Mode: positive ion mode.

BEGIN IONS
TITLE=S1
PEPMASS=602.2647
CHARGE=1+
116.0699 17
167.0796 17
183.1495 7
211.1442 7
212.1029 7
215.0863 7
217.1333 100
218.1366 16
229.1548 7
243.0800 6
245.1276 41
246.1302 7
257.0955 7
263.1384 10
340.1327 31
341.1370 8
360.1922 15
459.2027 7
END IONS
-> C29H40N5O7S+; most likely C29H39N5O7S as [M+H]+. No structure assigned. Estimated probability 0.95. Retention time: 4.8 min.
Chance of each structure for C29H39N5O7S [M+H]+: CSCCC(NC(=O)C1CCC(=O)N1)C(=O)N1CCCC1C(=O)NC(Cc1ccccc1)C(=O)N1CCCC1C(=O)O (in silico) 22%; something else 78%
Annotated peaks: 263.1384 C14H19N2O3+; 245.1276 C14H17N2O2+; 229.1548 C11H21N2O3+; 217.1333 C13H17N2O+; 212.1029 C9H14N3O3+; 211.1442 C11H19N2O2+; 183.1495 C10H19N2O+; 167.0796 C8H11N2O2+; 116.0699 C5H10NO2+

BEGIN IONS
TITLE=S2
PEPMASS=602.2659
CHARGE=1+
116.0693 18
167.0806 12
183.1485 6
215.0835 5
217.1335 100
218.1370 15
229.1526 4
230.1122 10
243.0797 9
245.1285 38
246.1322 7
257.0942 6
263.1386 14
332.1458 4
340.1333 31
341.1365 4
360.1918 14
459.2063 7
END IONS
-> C29H40N5O7S+; most likely C29H39N5O7S as [M+H]+. No structure assigned. Estimated probability 0.96. Retention time: 4.8 min.
Chance of each structure for C29H39N5O7S [M+H]+: CSCCC(NC(=O)C1CCC(=O)N1)C(=O)N1CCCC1C(=O)NC(Cc1ccccc1)C(=O)N1CCCC1C(=O)O (in silico) 22%; something else 78%
Annotated peaks: 263.1386 C14H19N2O3+; 230.1122 C9H16N3O4+; 229.1526 C11H21N2O3+; 217.1335 C13H17N2O+; 183.1485 C10H19N2O+; 167.0806 C8H11N2O2+; 116.0693 C5H10NO2+

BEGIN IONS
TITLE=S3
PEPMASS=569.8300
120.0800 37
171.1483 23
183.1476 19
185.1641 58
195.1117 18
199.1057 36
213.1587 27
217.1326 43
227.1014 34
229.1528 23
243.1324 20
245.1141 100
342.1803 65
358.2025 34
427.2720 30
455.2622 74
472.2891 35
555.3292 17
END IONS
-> No annotation. Retention time: 5.2 min.

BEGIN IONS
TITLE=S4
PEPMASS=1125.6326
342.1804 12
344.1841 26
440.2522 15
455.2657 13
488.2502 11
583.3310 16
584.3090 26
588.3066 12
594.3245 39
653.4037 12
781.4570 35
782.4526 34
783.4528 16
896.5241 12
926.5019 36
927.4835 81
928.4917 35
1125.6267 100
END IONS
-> Unknown. Retention time: 5.1 min.

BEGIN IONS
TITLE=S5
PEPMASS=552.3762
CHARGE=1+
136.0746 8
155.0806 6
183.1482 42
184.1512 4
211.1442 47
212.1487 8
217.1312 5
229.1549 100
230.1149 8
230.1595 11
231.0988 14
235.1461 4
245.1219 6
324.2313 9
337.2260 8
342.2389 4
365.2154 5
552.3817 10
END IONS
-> C28H50N5O6+; most likely C28H49N5O6 as [M+H]+. No structure assigned. Estimated probability 0.90. Retention time: 4.8 min.
Chance of each structure for C28H49N5O6 [M+H]+: CC(C)CC(N)C(=O)N1CCCC1C(=O)NC(CC(C)C)C(=O)N1CCCC1C(=O)NC(CC(C)C)C(=O)O 11%; CCC(C)C(N)C(=O)N1CCCC1C(=O)NC(C(=O)N1CCCC1C(=O)NC(C(=O)O)C(C)CC)C(C)CC (in silico) 4%; something else 85%
Annotated peaks: 365.2154 C18H29N4O4+; 245.1219 C9H17N4O4+; 235.1461 C18H19+; 229.1549 C11H21N2O3+; 211.1442 C11H19N2O2+; 183.1482 C10H19N2O+; 155.0806 C7H11N2O2+; 136.0746 C8H10NO+

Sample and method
Sample origin: Staphylococcus aureus
Mass spectrometer: impact
Time: 4.50 h
Strain: D712
Medium: CA-MHB
Method: positive polarity, MS2
Data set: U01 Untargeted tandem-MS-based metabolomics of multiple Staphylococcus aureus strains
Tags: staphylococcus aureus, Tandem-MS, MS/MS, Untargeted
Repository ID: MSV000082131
